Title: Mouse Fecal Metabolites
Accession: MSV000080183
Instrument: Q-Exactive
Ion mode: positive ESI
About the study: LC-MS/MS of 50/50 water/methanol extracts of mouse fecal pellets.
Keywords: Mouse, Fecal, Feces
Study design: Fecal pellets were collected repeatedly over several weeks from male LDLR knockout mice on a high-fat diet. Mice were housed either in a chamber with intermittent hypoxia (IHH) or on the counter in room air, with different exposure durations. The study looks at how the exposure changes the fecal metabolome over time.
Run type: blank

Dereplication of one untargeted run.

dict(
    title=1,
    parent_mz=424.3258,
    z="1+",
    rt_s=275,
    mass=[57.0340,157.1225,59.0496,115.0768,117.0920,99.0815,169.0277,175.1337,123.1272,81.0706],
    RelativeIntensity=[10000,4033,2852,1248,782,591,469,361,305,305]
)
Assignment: Ion C21H46NO7+, likely [M+NH4]+ of C21H42O7; structure open. Likely class: Organooxygen compounds.
Possible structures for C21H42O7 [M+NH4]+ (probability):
- C=CCOCC(C)OCC(C)OCC(C)OCC(C)OCC(C)OCC(C)O (48%)
- C=CCOC(C)COC(C)COC(C)COC(C)COC(C)COC(C)CO (in silico) (4%)
- something else (48%)

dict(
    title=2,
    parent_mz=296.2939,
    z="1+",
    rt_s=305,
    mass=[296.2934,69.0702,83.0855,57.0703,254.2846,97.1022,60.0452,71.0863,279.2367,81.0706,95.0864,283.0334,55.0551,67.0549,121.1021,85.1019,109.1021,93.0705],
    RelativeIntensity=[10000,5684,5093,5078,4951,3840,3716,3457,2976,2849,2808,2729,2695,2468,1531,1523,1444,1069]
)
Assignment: Main product ions: 83.0855 C6H11+, 69.0702 C5H9+. Ion formula C19H38NO+; adduct and structure open.

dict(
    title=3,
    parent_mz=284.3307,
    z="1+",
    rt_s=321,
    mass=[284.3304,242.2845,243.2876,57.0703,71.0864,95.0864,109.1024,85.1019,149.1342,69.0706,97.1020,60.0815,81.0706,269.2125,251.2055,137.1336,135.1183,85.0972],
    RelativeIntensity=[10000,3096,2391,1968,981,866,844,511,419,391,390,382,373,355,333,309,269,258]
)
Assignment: Peaks explained: 242.2845 C16H36N+, 71.0864 C5H11+, 57.0703 C4H9+. Ion formula C19H42N+; adduct and structure open.

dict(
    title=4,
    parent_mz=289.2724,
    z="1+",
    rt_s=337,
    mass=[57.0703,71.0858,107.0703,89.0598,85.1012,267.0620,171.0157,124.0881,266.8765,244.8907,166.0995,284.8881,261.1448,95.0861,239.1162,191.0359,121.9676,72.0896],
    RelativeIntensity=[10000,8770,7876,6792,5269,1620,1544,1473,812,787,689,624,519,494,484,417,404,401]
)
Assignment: Ion C17H37O3+, likely [M+H]+ of C17H36O3; structure open. Likely class: Organooxygen compounds.
Possible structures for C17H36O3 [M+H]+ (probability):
- 2-(2-tridecoxyethoxy)ethanol, CCCCCCCCCCCCCOCCOCCO (27%)
- something else (73%)
